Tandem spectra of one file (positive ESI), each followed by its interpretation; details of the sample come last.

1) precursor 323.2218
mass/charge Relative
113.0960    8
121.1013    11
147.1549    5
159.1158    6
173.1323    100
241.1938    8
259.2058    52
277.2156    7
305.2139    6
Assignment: Likely formula C19H30O4 ([M+H]+, ion C19H31O4+). Eluted at 506 s.
Annotated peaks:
- 259.2058 C18H27O+ loss of CH2O2 + H2O
- 173.1323 C13H17+
- 121.1013 C9H13+
- 113.0960 C7H13O+

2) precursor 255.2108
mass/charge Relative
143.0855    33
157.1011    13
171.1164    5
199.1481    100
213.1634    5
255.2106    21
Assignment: Ion formula C19H27+; adduct and structure open. Eluted at 507 s.
Annotated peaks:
- 255.2106 C19H27+ precursor
- 213.1634 C16H21+ loss of C3H6
- 199.1481 C15H19+ loss of C4H8
- 171.1164 C13H15+ loss of C6H12
- 157.1011 C12H13+ loss of C7H14
- 143.0855 C11H11+

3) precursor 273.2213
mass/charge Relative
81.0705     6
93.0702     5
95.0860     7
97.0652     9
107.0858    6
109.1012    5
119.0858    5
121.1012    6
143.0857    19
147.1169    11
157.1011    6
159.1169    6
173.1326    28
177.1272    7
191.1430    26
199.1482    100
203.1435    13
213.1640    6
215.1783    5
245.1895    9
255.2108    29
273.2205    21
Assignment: Ion formula C19H29O+; adduct and structure open. Eluted at 508 s.
Annotated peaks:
- 273.2205 C19H29O+ precursor
- 255.2108 C19H27+ loss of H2O
- 245.1895 C17H25O+ loss of C2H4
- 213.1640 C16H21+ loss of C3H8O
- 203.1435 C14H19O+ loss of C5H10
- 199.1482 C15H19+ loss of C4H10O
- 191.1430 C13H19O+ loss of C6H10
- 177.1272 C12H17O+ loss of C7H12
- 173.1326 C13H17+
- 159.1169 C12H15+
- 157.1011 C12H13+
- 147.1169 C11H15+
- 143.0857 C11H11+
- 121.1012 C9H13+
- 119.0858 C9H11+
- 109.1012 C8H13+
- 107.0858 C8H11+
- 97.0652 C6H9O+
- 95.0860 C7H11+
- 93.0702 C7H9+
- 81.0705 C6H9+

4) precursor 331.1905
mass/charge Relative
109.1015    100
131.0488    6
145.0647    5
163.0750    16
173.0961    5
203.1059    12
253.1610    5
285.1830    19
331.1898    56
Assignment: Ion formula C20H27O4+; adduct and structure open. Eluted at 513 s.
Annotated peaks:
- 331.1898 C20H27O4+ precursor
- 173.0961 C12H13O+
- 163.0750 C10H11O2+
- 145.0647 C10H9O+
- 131.0488 C9H7O+
- 109.1015 C8H13+

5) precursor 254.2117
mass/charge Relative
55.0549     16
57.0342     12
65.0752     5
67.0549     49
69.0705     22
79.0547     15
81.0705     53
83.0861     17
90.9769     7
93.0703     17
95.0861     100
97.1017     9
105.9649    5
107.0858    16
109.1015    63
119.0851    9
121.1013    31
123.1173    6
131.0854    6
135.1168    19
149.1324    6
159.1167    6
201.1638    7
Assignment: Ion formula C15H28NO2+; adduct and structure open. Eluted at 521 s.
Annotated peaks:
- 201.1638 C15H21+ loss of 2 H2O + NH3
- 159.1167 C12H15+ loss of C3H13NO2
- 149.1324 C11H17+
- 135.1168 C10H15+
- 131.0854 C10H11+
- 123.1173 C9H15+
- 121.1013 C9H13+
- 119.0851 C9H11+
- 109.1015 C8H13+
- 107.0858 C8H11+
- 97.1017 C7H13+
- 95.0861 C7H11+
- 93.0703 C7H9+
- 83.0861 C6H11+
- 81.0705 C6H9+
- 79.0547 C6H7+
- 69.0705 C5H9+
- 67.0549 C5H7+
- 57.0342 C3H5O+
- 55.0549 C4H7+

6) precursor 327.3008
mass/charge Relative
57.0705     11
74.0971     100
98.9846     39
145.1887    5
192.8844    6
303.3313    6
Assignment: Ion formula C19H39N2O2+; adduct and structure open. Eluted at 522 s.
Annotated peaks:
- 74.0971 C4H12N+
- 57.0705 C4H9+

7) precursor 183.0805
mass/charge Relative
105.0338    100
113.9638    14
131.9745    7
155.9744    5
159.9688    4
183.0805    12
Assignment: Best structure, with high confidence: Benzophenone, O=C(c1ccccc1)c1ccccc1 (C13H10O, [M+H]+). Likely class: Benzene and substituted derivatives. Eluted at 545 s.
Annotated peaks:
- 183.0805 C13H11O+ precursor
- 105.0338 C7H5O+ benzoyl
Structure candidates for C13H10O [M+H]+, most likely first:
- 0.94 Benzophenone, O=C(c1ccccc1)c1ccccc1
- 0.06 something else

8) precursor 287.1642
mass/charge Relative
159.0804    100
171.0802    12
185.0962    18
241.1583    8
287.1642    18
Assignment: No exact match. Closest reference: 1,4a-dimethyl-9-oxo-7-propan-2-yl-3,4,10,10a-tetrahydro-2H-phenanthrene-1-carboxylic acid, CC(C)c1ccc2c(c1)C(=O)CC1C(C)(C(=O)O)CCCC21C ([M+H]+ 315.1955), shifted by -28.0313 (-C2H4). (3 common, 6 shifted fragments) Ion C18H23O3+, neutral C18H22O3. Treat the relationship as a lead only. Eluted at 546 s.
Annotated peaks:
- 287.1642 C18H23O3+ precursor
- 241.1583 C17H21O+ loss of CH2O2
- 185.0962 C13H13O+
- 171.0802 C12H11O+
- 159.0804 C11H11O+

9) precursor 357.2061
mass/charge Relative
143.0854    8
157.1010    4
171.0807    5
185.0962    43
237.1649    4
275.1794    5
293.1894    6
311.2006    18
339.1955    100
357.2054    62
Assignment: Ion formula C22H29O4+; adduct and structure open. Eluted at 558 s.
Annotated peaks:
- 357.2054 C22H29O4+ precursor
- 339.1955 C22H27O3+ loss of H2O
- 311.2006 C21H27O2+ loss of CH2O2
- 275.1794 C21H23+ loss of CH6O4
- 237.1649 C18H21+
- 185.0962 C13H13O+
- 171.0807 C12H11O+
- 157.1010 C12H13+
- 143.0854 C11H11+

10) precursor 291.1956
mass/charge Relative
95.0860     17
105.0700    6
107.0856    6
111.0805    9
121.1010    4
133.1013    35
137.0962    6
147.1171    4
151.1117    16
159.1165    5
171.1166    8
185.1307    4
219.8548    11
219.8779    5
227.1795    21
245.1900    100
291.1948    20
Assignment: Ion formula C18H27O3+; adduct and structure open. Eluted at 559 s.
Annotated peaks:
- 291.1948 C18H27O3+ precursor
- 245.1900 C17H25O+ loss of CH2O2
- 227.1795 C17H23+ loss of CH2O2 + H2O
- 171.1166 C13H15+
- 159.1165 C12H15+
- 151.1117 C10H15O+
- 147.1171 C11H15+
- 137.0962 C9H13O+
- 133.1013 C10H13+
- 121.1010 C9H13+
- 111.0805 C7H11O+
- 107.0856 C8H11+
- 105.0700 C8H9+
- 95.0860 C7H11+

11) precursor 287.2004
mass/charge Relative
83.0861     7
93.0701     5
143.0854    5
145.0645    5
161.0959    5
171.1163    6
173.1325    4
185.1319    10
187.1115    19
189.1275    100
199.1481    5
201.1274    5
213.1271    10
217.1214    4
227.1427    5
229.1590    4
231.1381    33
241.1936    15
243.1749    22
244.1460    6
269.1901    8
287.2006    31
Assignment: Ion formula C19H27O2+; adduct and structure open. Eluted at 569 s.
Annotated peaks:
- 287.2006 C19H27O2+ precursor
- 269.1901 C19H25O+ loss of H2O
- 243.1749 C17H23O+ loss of C2H4O
- 231.1381 C15H19O2+ loss of C4H8
- 229.1590 C16H21O+ loss of C3H6O
- 227.1427 C16H19O+ loss of C3H8O
- 213.1271 C15H17O+ loss of C4H10O
- 201.1274 C14H17O+ loss of C5H10O
- 199.1481 C15H19+ loss of C4H8O2
- 189.1275 C13H17O+ loss of C6H10O
- 187.1115 C13H15O+
- 185.1319 C14H17+
- 173.1325 C13H17+
- 171.1163 C13H15+
- 161.0959 C11H13O+
- 145.0645 C10H9O+
- 143.0854 C11H11+
- 93.0701 C7H9+
- 83.0861 C6H11+

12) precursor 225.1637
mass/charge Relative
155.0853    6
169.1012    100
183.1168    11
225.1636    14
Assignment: Ion formula C17H21+; adduct and structure open. Eluted at 569 s.
Annotated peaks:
- 225.1636 C17H21+ precursor
- 183.1168 C14H15+ loss of C3H6
- 169.1012 C13H13+ loss of C4H8
- 155.0853 C12H11+ loss of C5H10

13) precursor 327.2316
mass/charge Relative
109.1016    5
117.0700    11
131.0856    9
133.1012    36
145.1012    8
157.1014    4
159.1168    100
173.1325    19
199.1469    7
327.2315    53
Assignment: Likely formula C22H30O2 ([M+H]+, ion C22H31O2+). Likely class: Prenol lipids. Eluted at 570 s.
Annotated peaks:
- 327.2315 C22H31O2+ precursor
- 173.1325 C13H17+
- 159.1168 C12H15+
- 157.1014 C12H13+
- 145.1012 C11H13+
- 133.1012 C10H13+
- 131.0856 C10H11+
- 117.0700 C9H9+
- 109.1016 C8H13+
Structure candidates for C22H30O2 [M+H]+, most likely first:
- 0.32 CC(C)c1ccc2c(c1)CCC1C(C)(C=CC(=O)O)CCCC21C
- 0.17 C=Cc1cc2c(cc1C(C)C)CCC1C(C)(C(=O)O)CCCC21C
- 0.51 something else

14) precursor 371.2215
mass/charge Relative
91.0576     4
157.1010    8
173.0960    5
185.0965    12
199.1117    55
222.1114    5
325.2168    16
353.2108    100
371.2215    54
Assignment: Ion formula C23H31O4+; adduct and structure open. Eluted at 570 s.
Annotated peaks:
- 371.2215 C23H31O4+ precursor
- 353.2108 C23H29O3+ loss of H2O
- 325.2168 C22H29O2+ loss of CH2O2
- 199.1117 C14H15O+
- 185.0965 C13H13O+
- 173.0960 C12H13O+
- 157.1010 C12H13+
Structure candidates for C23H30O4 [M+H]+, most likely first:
- 0.12 CC(C=CC1(O)C(C)=C(C#CC2CCCCC2)C(=O)CC1(C)C)=CC(=O)O
- 0.05 Cc1c(O)ccc2c1C=CC1(C)C3CCC21OC1(OC(C)C(C)C1O)C3C
- 0.83 something else

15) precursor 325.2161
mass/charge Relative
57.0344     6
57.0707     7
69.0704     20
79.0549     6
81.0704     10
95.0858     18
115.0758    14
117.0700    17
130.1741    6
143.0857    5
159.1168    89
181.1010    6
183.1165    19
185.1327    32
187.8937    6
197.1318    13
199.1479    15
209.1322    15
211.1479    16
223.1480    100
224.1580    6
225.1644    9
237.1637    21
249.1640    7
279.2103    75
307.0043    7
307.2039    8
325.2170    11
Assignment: Ion formula C22H29O2+; adduct and structure open. Eluted at 580 s.
Annotated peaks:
- 325.2170 C22H29O2+ precursor
- 279.2103 C21H27+ loss of CH2O2
- 249.1640 C19H21+ loss of C3H8O2
- 237.1637 C18H21+ loss of C4H8O2
- 225.1644 C17H21+
- 223.1480 C17H19+
- 211.1479 C16H19+
- 209.1322 C16H17+
- 199.1479 C15H19+
- 185.1327 C14H17+
- 183.1165 C14H15+
- 181.1010 C14H13+
- 159.1168 C12H15+
- 143.0857 C11H11+
- 117.0700 C9H9+
- 115.0758 C6H11O2+
- 95.0858 C7H11+
- 81.0704 C6H9+
- 79.0549 C6H7+
- 69.0704 C5H9+
- 57.0707 C4H9+
- 57.0344 C3H5O+

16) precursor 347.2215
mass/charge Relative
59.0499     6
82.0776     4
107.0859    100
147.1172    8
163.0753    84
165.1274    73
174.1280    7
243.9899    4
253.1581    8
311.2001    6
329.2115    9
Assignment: Likely formula C21H30O4 ([M+H]+, ion C21H31O4+). Eluted at 582 s.
Annotated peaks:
- 329.2115 C21H29O3+ loss of H2O
- 311.2001 C21H27O2+ loss of 2 H2O
- 165.1274 C11H17O+
- 163.0753 C10H11O2+
- 147.1172 C11H15+
- 107.0859 C8H11+
- 59.0499 C3H7O+

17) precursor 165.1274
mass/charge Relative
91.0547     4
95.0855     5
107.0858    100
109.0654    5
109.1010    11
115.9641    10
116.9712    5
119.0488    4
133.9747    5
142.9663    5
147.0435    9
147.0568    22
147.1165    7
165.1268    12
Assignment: Ion formula C11H17O+; adduct and structure open. Eluted at 582 s.
Annotated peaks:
- 165.1268 C11H17O+ precursor
- 147.1165 C11H15+ loss of H2O
- 109.1010 C8H13+ loss of C3H4O
- 109.0654 C7H9O+ loss of C4H8
- 107.0858 C8H11+ loss of C3H6O
- 95.0855 C7H11+ loss of C4H6O
- 91.0547 C7H7+ loss of C4H10O

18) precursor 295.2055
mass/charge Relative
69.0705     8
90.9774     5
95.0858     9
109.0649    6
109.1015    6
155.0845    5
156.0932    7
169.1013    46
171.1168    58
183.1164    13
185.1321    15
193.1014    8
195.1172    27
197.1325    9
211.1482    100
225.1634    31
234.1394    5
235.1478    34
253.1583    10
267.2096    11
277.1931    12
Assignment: Ion formula C21H27O+; adduct and structure open. Eluted at 588 s.
Annotated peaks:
- 253.1583 C18H21O+ loss of C3H6
- 235.1478 C18H19+ loss of C3H8O
- 225.1634 C17H21+ loss of C4H6O
- 211.1482 C16H19+ loss of C5H8O
- 197.1325 C15H17+ loss of C6H10O
- 195.1172 C15H15+
- 193.1014 C15H13+
- 185.1321 C14H17+
- 183.1164 C14H15+
- 171.1168 C13H15+
- 169.1013 C13H13+
- 109.1015 C8H13+
- 109.0649 C7H9O+
- 95.0858 C7H11+
- 69.0705 C5H9+

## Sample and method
MS platform: Q Exactive HF
Sample metadata: run type: blank
Study: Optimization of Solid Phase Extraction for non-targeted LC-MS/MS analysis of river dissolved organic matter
